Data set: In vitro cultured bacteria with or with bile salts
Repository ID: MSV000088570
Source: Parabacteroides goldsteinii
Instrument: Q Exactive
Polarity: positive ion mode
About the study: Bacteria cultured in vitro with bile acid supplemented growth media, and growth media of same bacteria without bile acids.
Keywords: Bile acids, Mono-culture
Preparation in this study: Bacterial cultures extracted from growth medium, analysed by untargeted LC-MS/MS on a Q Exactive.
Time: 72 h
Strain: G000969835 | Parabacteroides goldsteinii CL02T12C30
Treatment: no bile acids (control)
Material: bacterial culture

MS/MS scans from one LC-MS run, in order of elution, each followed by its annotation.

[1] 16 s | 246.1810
TALL (> 20 %): [70.0654 [C4H8N+]; 72.0810 [C4H10N+]; 84.0808 [C5H10N+]; 86.0964 [C5H12N+]; 129.1023 [C6H13N2O+]; 147.0765 [C5H11N2O3+ loss of C6H13N]; 148.0605]
MEDIUM (5–20 %): [55.0547 [C4H7+]; 60.0560; 84.0444 [C4H6NO+]; 118.0863 [C5H12NO2+]; 130.0500 [C5H8NO3+]; 130.0864 [C6H12NO2+]; 133.0609 [C4H9N2O3+]; 147.1129 [C6H15N2O2+ loss of C5H9NO]; 158.0923; 175.1190; 229.1293; 229.1545 [C11H21N2O3+ loss of NH3]; 246.1809 [C11H24N3O3+ (precursor)]]
SHORT (≤ 5 %): [114.0663; 116.0706 [C5H10NO2+]]
Interpretation: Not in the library, but it fragments like Lysyl-Isoleucine (CCC(C)C(NC(=O)C(N)CCCCN)C(=O)O) offset by -14.0157 = -CH2. So [M+H]+ of C11H23N3O3. Treat the relationship as a lead only.

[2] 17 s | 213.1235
TALL (> 20 %): [70.0654 [C4H8N+]; 110.0713; 116.0707 [C5H10NO2+ loss of C5H7NO]; 213.1235 [C10H17N2O3+ (precursor)]]
MEDIUM (5–20 %): [155.0815 [C7H11N2O2+ loss of C3H6O]]
SHORT (≤ 5 %): [71.0687; 84.0808; 86.0965 [C5H12N+]; 112.1122; 127.0867; 129.1388; 156.0767; 197.1036]
Interpretation: Likely formula C10H16N2O3 ([M+H]+, ion C10H17N2O3+). Likely class: Carboxylic acids and derivatives. Confidence 0.90.
Possible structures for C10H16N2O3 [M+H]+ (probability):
- Pro-Pro, O=C(O)C1CCCN1C(=O)C1CCCN1: 58%
- none of these: 42%

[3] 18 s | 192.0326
TALL (> 20 %): [88.0393 [C3H6NO2+]; 100.0215 [C4H6NS+ loss of C2H4O4]; 146.0271 [C5H8NO2S+ loss of CH2O2]]
MEDIUM (5–20 %): [58.9954 [C2H3S+]; 74.0602; 84.0808; 86.9899 [C3H3OS+]; 105.0005 [C3H5O2S+ loss of C3H5NO2]; 192.0326 [C6H10NO4S+ (precursor)]]
SHORT (≤ 5 %): [56.0499; 70.0654; 72.0810; 84.0444; 86.0965; 110.0713; 129.0006 [C5H5O2S+ loss of CH5NO2]; 147.0305; 174.0584; 175.0060]
Interpretation: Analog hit: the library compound | O=C(O)CC(NCCS)C(=O)O | [M+H]+ | delta -2.0157 | -H2. That gives C6H9NO4S ([M+H]+). Probably two fewer hydrogens (one more ring or double bond); the site is not known. Treat the relationship as a lead only.

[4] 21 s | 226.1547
TALL (> 20 %): [84.0808 [C5H10N+]; 209.1285 [C11H17N2O2+ loss of NH3]; 211.1441; 226.1548 [C11H20N3O2+ (precursor)]]
MEDIUM (5–20 %): [70.0653 [C4H8N+]; 72.0810 [C4H10N+]; 110.0713 [C5H8N3+]; 120.0809 [C8H10N+]; 125.0711 [C6H9N2O+]; 127.0867 [C6H11N2O+ loss of C5H9NO]; 129.1024 [C6H13N2O+ loss of C5H7NO]; 181.1336 [C10H17N2O+ loss of CH3NO]; 183.1494 [C10H19N2O+ loss of HNCO]; 210.1321]
SHORT (≤ 5 %): [82.0652; 86.0964; 99.0917; 112.0757 [C6H10NO+]; 116.0707; 124.0870; 138.1281; 169.0972]
Interpretation: Composition C11H20N3O2+; not identified further. Confidence 0.93.
Possible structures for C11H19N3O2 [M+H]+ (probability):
- NCCCCC1NC(=O)C2CCCN2C1=O: 17%
- none of these: 83%

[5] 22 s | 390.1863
TALL (> 20 %): [72.0810 [C4H10N+]; 84.0808 [C5H10N+]; 86.0965 [C5H12N+]; 129.1024 [C6H13N2O+]; 132.1021 [C6H14NO2+]; 149.0234 [C8H5O3+]]
MEDIUM (5–20 %): [70.0654 [C4H8N+]; 84.0445 [C4H6NO+]; 85.0842; 130.0501 [C5H8NO3+]; 130.1059; 147.0765 [C5H11N2O3+]; 148.0605 [C5H10NO4+]; 189.1236 [C8H17N2O3+]; 203.1391 [C9H19N2O3+]; 240.1342 [C11H18N3O3+]; 259.0925 [C10H15N2O6+]]
SHORT (≤ 5 %): [87.0998; 101.1073 [C5H13N2+]; 102.0550 [C4H8NO2+]; 110.0714 [C5H8N3+]; 243.1342 [C11H19N2O4+]]
Interpretation: Likely formula C16H27N3O8 ([M+H]+, ion C16H28N3O8+). Confidence 0.94.

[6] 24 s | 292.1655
TALL (> 20 %): [84.0809 [C5H10N+]; 129.1024 [C6H13N2O+]]
MEDIUM (5–20 %): [101.1074 [C5H13N2+]; 147.1130 [C6H15N2O2+]; 277.1546]
SHORT (≤ 5 %): [70.0654; 72.0810; 86.0965; 110.0714; 120.0809; 130.0865 [C6H12NO2+]; 275.1389 [C15H19N2O3+ loss of NH3]; 276.1437; 292.1654 [C15H22N3O3+ (precursor)]]
Interpretation: Composition C15H22N3O3+; not identified further. Likely class: Carboxylic acids and derivatives. Confidence 0.98.

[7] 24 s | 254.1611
TALL (> 20 %): [195.1132 [C10H15N2O2+ loss of CH5N3]; 254.1610 [C11H20N5O2+ (precursor)]]
MEDIUM (5–20 %): [120.0809 [C8H10N+]; 167.1179 [C9H15N2O+ loss of C2H5N3O]; 194.1292 [C10H16N3O+ loss of CH4N2O]; 196.1166; 197.1288 [C10H17N2O2+ loss of CH3N3]; 237.1345 [C11H17N4O2+ loss of NH3]]
SHORT (≤ 5 %): [70.0653; 98.0600; 125.0711; 136.0759; 169.1335; 239.1504]
Interpretation: Composition C11H20N5O2+; not identified further. Confidence 1.00.

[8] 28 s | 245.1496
TALL (> 20 %): [70.0654 [C4H8N+]; 72.0810 [C4H10N+]; 86.0965 [C5H12N+]; 100.0757 [C5H10NO+]; 132.0657 [C5H10NO3+]; 143.1180 [C7H15N2O+]; 181.0972 [C9H13N2O2+ loss of C2H8O2]]
MEDIUM (5–20 %): [75.0555 [C2H7N2O+]; 84.0445 [C4H6NO+]; 84.0808 [C5H10N+]; 86.0601 [C4H8NO+]; 118.0863 [C5H12NO2+]; 129.1024 [C6H13N2O+]; 130.0502 [C5H8NO3+]; 136.0759 [C8H10NO+]; 171.1127 [C8H15N2O2+ loss of C3H6O2]; 181.0609; 229.0641; 245.1495 [C11H21N2O4+ (precursor)]]
SHORT (≤ 5 %): [87.0998; 116.0707 [C5H10NO2+]; 133.0690]
Interpretation: Likely formula C11H20N2O4 ([M+H]+, ion C11H21N2O4+). Confidence 0.94.
Possible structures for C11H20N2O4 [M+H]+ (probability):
- CC(C)CC(N)C(=O)N1CC(O)CC1C(=O)O: 7%
- isoleucyl-hydroxyproline, CCC(C)C(N)C(=O)N1CC(O)CC1C(=O)O: 3%
- none of these: 90%

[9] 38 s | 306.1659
TALL (> 20 %): [60.0448 [C2H6NO+]; 70.0654 [C4H8N+]; 84.0445 [C4H6NO+]; 86.0965 [C5H12N+]; 102.0550 [C4H8NO2+]; 129.0661 [C5H9N2O2+]; 129.1024 [C6H13N2O+]; 132.1022 [C6H14NO2+]; 136.0621; 147.0766 [C5H11N2O3+]; 175.0715 [C6H11N2O4+]; 219.1339 [C9H19N2O4+ loss of C3H5NO2]]
MEDIUM (5–20 %): [72.0810 [C4H10N+]; 74.0602 [C3H8NO+]; 84.0809 [C5H10N+]; 101.0709 [C4H9N2O+]; 110.0713 [C5H8N3+]; 157.0609 [C6H9N2O3+]; 173.1286 [C8H17N2O2+]; 183.1130 [C9H15N2O2+]; 201.1239 [C9H17N2O3+]; 288.1548 [C12H22N3O5+ loss of H2O]]
Interpretation: Likely formula C12H23N3O6 ([M+H]+, ion C12H24N3O6+). Confidence 0.96.
Possible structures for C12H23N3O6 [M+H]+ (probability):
- Ser-Ser-Leu, CC(C)CC(NC(=O)C(CO)NC(=O)C(N)CO)C(=O)O: 49%
- Ser-Ser-Ile, CCC(C)C(NC(=O)C(CO)NC(=O)C(N)CO)C(=O)O: 10%
- none of these: 41%

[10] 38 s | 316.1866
TALL (> 20 %): [70.0654 [C4H8N+]; 86.0965 [C5H12N+]; 201.1237 [C9H17N2O3+]]
MEDIUM (5–20 %): [72.0810 [C4H10N+]; 74.0602 [C3H8NO+]; 75.0555 [C2H7N2O+]; 84.0445 [C4H6NO+]; 84.0809 [C5H10N+]; 116.0707 [C5H10NO2+]; 129.1024 [C6H13N2O+]; 157.0972 [C7H13N2O2+]; 169.0608 [C7H9N2O3+]; 171.1128 [C8H15N2O2+]; 173.1286 [C8H17N2O2+]; 185.0923 [C8H13N2O3+]; 186.0877 [C7H12N3O3+]; 199.1080 [C9H15N2O3+]; 219.1338 [C9H19N2O4+ loss of C5H7NO]; 316.1862 [C14H26N3O5+ (precursor)]]
SHORT (≤ 5 %): [71.0687; 129.0660; 132.1021 [C6H14NO2+]]
Interpretation: Likely formula C14H25N3O5 ([M+H]+, ion C14H26N3O5+). Confidence 0.97.

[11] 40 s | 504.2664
TALL (> 20 %): [70.0654 [C4H8N+]; 84.0808 [C5H10N+]; 86.0965 [C5H12N+]; 129.1024 [C6H13N2O+]]
MEDIUM (5–20 %): [72.0809 [C4H10N+]; 84.0444 [C4H6NO+]; 110.0714 [C5H8N3+]; 116.0707 [C5H10NO2+]; 130.0501 [C5H8NO3+]; 136.0761 [C8H10NO+]; 147.0766 [C5H11N2O3+]; 155.0817 [C7H11N2O2+]; 201.1238 [C9H17N2O3+]; 240.1341 [C11H18N3O3+]; 260.1966 [C12H26N3O3+]; 279.1342 [C14H19N2O4+]]
SHORT (≤ 5 %): [102.0550 [C4H8NO2+]; 130.1058; 181.0609 [C8H9N2O3+]; 245.0771; 259.0928 [C10H15N2O6+]; 276.1701]
Interpretation: Likely formula C21H37N5O9 ([M+H]+, ion C21H38N5O9+). Confidence 0.96.

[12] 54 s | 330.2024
TALL (> 20 %): [70.0654 [C4H8N+]; 72.0810 [C4H10N+]; 86.0965 [C5H12N+]; 116.0707 [C5H10NO2+]; 187.1444 [C9H19N2O2+]]
MEDIUM (5–20 %): [74.0602 [C3H8NO+]; 84.0808 [C5H10N+]; 89.0709 [C3H9N2O+]; 129.1024 [C6H13N2O+]; 132.1021 [C6H14NO2+]; 142.1228 [C8H16NO+]; 166.0499 [C8H8NO3+]; 171.1127 [C8H15N2O2+]; 183.0768 [C8H11N2O3+]; 185.1650 [C10H21N2O+]; 186.1239 [C8H16N3O2+]; 187.1080 [C8H15N2O3+]; 199.1081 [C9H15N2O3+]; 199.1810 [C11H23N2O+]; 200.1033 [C8H14N3O3+]; 215.1390 [C10H19N2O3+]; 217.1181 [C9H17N2O4+]]
Interpretation: Likely formula C15H27N3O5 ([M+H]+, ion C15H28N3O5+). Confidence 0.97.

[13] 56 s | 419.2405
TALL (> 20 %): [70.0654 [C4H8N+]; 72.0811 [C4H10N+]; 74.0603 [C3H8NO+]; 84.0809 [C5H10N+]; 86.0965 [C5H12N+]; 129.1024 [C6H13N2O+]; 272.1715 [C11H22N5O3+]; 419.2407 [C20H31N6O4+ (precursor)]]
MEDIUM (5–20 %): [56.0500 [C3H6N+]; 84.0444 [C4H6NO+]; 110.0715 [C5H8N3+]; 113.0711 [C5H9N2O+]; 115.0868 [C5H11N2O+]; 116.0707 [C5H10NO2+]; 120.0809 [C8H10N+]; 173.1289 [C8H17N2O2+]; 175.1193 [C6H15N4O2+]; 195.1132 [C10H15N2O2+]; 201.1241 [C9H17N2O3+]; 254.1612 [C11H20N5O2+]; 287.1504 [C15H19N4O2+]; 322.1873 [C15H24N5O3+ loss of C5H7NO]]
Interpretation: Likely formula C20H30N6O4 ([M+H]+, ion C20H31N6O4+). Confidence 0.92.
Possible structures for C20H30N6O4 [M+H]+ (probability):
- Pro-Arg-Phe, NC(N)=NCCCC(NC(=O)C1CCCN1)C(=O)NC(Cc1ccccc1)C(=O)O: 20%
- none of these: 80%

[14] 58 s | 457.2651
TALL (> 20 %): [70.0654 [C4H8N+]; 84.0808 [C5H10N+]; 86.0965 [C5H12N+]; 116.0707 [C5H10NO2+]; 129.1024 [C6H13N2O+]; 229.1546 [C11H21N2O3+]]
MEDIUM (5–20 %): [72.0810 [C4H10N+]; 84.0445 [C4H6NO+]; 110.0714 [C5H8N3+]; 117.0741; 166.0865 [C9H12NO2+]; 183.1134 [C9H15N2O2+]; 203.1028 [C8H15N2O4+]; 229.1184 [C10H17N2O4+]; 230.1581]
SHORT (≤ 5 %): [102.0548 [C4H8NO2+]; 141.1026 [C7H13N2O+]; 155.0815 [C7H11N2O2+]; 185.0926; 188.0709 [C11H10NO2+]; 211.1192 [C9H15N4O2+]; 253.1186 [C12H17N2O4+]]
Interpretation: Likely formula C21H36N4O7 ([M+H]+, ion C21H37N4O7+). Confidence 0.94.

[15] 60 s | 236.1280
TALL (> 20 %): [120.0809 [C8H10N+]; 166.0863 [C9H12NO2+ loss of C4H6O]; 190.1229 [C12H16NO+ loss of CH2O2]]
MEDIUM (5–20 %): [119.0731 [C8H9N+•]; 172.1121 [C12H14N+ loss of CH2O2 + H2O]; 191.1261; 236.1281 [C13H18NO3+ (precursor)]]
SHORT (≤ 5 %): [70.0654; 87.0679; 91.0542; 131.0495; 191.1181]
Interpretation: Likely formula C13H17NO3 ([M+H]+, ion C13H18NO3+). Confidence 0.98.
Possible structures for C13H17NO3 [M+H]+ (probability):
- 2-(2-methylpropanoylamino)-3-phenylpropanoic acid, CC(C)C(=O)NC(Cc1ccccc1)C(=O)O: 8%
- CC(=O)C(C)NC(Cc1ccccc1)C(=O)O (in silico): 6%
- Phe-C4:0, CCCC(=O)NC(Cc1ccccc1)C(=O)O: 5%
- none of these: 81%

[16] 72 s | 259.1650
TALL (> 20 %): [84.0809 [C5H10N+]; 86.0965 [C5H12N+]; 100.0757 [C5H10NO+]; 259.1652 [C12H23N2O4+ (precursor)]]
MEDIUM (5–20 %): [70.0655 [C4H8N+]; 72.0811 [C4H10N+]; 84.0445 [C4H6NO+]; 101.0791; 120.0809 [C8H10N+]; 129.1024 [C6H13N2O+]; 132.1022 [C6H14NO2+]; 150.0586; 167.0815; 213.0876; 213.1599 [C11H21N2O2+ loss of CH2O2]; 243.1704]
SHORT (≤ 5 %): [56.0499 [C3H6N+]; 82.0653 [C5H8N+]; 104.0529; 130.0866 [C6H12NO2+]; 147.1129; 197.1286]
Interpretation: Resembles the [M+H]+ spectrum of Thr-Ile (CCC(C)C(NC(=O)C(N)C(C)O)C(=O)O, m/z 233.1496); the precursor differs by +C2H2. So [M+H]+ of C12H22N2O4. The scaffold is a hypothesis.

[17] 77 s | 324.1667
TALL (> 20 %): [70.0654 [C4H8N+]; 86.0965 [C5H12N+]; 110.0714 [C5H8N3+]; 120.0809 [C8H10N+]; 131.0817 [C5H11N2O2+]; 159.0764 [C6H11N2O3+]; 166.0612 [C7H8N3O2+]; 166.0863 [C9H12NO2+]; 213.1237 [C10H17N2O3+]; 227.1137 [C9H15N4O3+ loss of C5H7NO]; 235.1187 [C11H15N4O2+ loss of C3H7NO2]]
MEDIUM (5–20 %): [60.0448 [C2H6NO+]; 83.0604 [C4H7N2+]; 84.0808 [C5H10N+]; 113.0710 [C5H9N2O+]; 116.0708 [C5H10NO2+]; 129.1024 [C6H13N2O+]; 207.1242 [C10H15N4O+]; 209.1031 [C9H13N4O2+]; 237.0979 [C10H13N4O3+ loss of C4H9NO]; 253.1179 [C12H17N2O4+ loss of C2H5N3]; 324.1668 [C14H22N5O4+ (precursor)]]
Interpretation: Likely formula C14H21N5O4 ([M+H]+, ion C14H22N5O4+). Confidence 0.73.
Possible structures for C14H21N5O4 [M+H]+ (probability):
- CC(NC(=O)C(Cc1cnc[nH]1)NC(=O)C1CCCN1)C(=O)O: 6%
- CC(NC(=O)C1CCCN1C(=O)C(N)Cc1cnc[nH]1)C(=O)O: 5%
- none of these: 89%

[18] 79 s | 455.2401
TALL (> 20 %): [110.0713 [C5H8N3+]; 141.1025 [C7H13N2O+]; 156.0767 [C6H10N3O2+]]
MEDIUM (5–20 %): [70.0654 [C4H8N+]; 86.0965 [C5H12N+]; 129.1023 [C6H13N2O+]; 157.0802; 159.0916 [C10H11N2+]; 342.1567 [C17H20N5O3+]]
SHORT (≤ 5 %): [72.0810; 84.0808 [C5H10N+]; 95.0604; 111.0747; 113.1073; 116.0708; 132.0811; 169.0606; 187.0868; 213.1239 [C10H17N2O3+]; 272.1758; 325.1296; 455.2404 [C23H31N6O4+ (precursor)]]
Interpretation: Likely formula C23H30N6O4 ([M+H]+, ion C23H31N6O4+). Confidence 0.99.
Possible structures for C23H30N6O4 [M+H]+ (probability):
- CCC(C)C(N)C(=O)NC(Cc1c[nH]c2ccccc12)C(=O)NC(Cc1cnc[nH]1)C(=O)O: 49%
- CC(C)CC(N)C(=O)NC(Cc1c[nH]c2ccccc12)C(=O)NC(Cc1cnc[nH]1)C(=O)O: 10%
- none of these: 41%

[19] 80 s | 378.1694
TALL (> 20 %): [70.0653 [C4H8N+]; 72.0810 [C4H10N+]; 84.0808 [C5H10N+]; 86.0965 [C5H12N+]; 120.0809 [C8H10N+]; 129.1024 [C6H13N2O+]; 136.0759 [C8H10NO+]; 201.1236 [C9H17N2O3+]; 205.0819 [C7H13N2O5+]; 219.1491 [C13H19N2O+]]
MEDIUM (5–20 %): [70.0290 [C3H4NO+]; 90.0549 [C3H8NO2+]; 102.0550 [C4H8NO2+]; 104.0529 [C4H10NS+]; 116.0708 [C5H10NO2+]; 150.0584 [C5H12NO2S+]; 159.0764 [C6H11N2O3+]; 165.0546 [C9H9O3+]; 182.0815 [C9H12NO3+]; 229.1187 [C10H17N2O4+]; 265.0853 [C9H17N2O5S+]; 266.1111]
Interpretation: Likely formula C15H27N3O6S ([M+H]+, ion C15H28N3O6S+). Confidence 0.91.
Possible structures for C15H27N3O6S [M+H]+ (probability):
- Val-Glu-Met, CSCCC(NC(=O)C(CCC(=O)O)NC(=O)C(N)C(C)C)C(=O)O: 50%
- none of these: 50%

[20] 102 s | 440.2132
TALL (> 20 %): [70.0654 [C4H8N+]; 169.1335 [C9H17N2O+]; 337.1872 [C16H25N4O4+]]
MEDIUM (5–20 %): [72.0810 [C4H10N+]; 84.0810 [C5H10N+]; 86.0965 [C5H12N+]; 110.0714 [C5H8N3+]; 120.0811 [C8H10N+]; 129.1026 [C6H13N2O+]; 266.1136 [C12H16N3O4+]; 272.1602 [C12H22N3O4+]]
SHORT (≤ 5 %): [71.0688; 84.0446 [C4H6NO+]; 116.0705 [C5H10NO2+]; 130.0499; 136.0762; 147.0767 [C5H11N2O3+]; 170.1369; 197.1295; 208.1375; 338.1905; 365.1816 [C17H25N4O5+ loss of C2H5NO2]]
Interpretation: Likely formula C19H29N5O7 ([M+H]+, ion C19H30N5O7+). Confidence 0.95.
Possible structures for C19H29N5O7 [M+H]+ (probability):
- CC(C)C(NC(=O)C1CCCN1C(=O)CNC(=O)C1CCC(=O)N1)C(=O)NCC(=O)O (in silico): 22%
- none of these: 78%
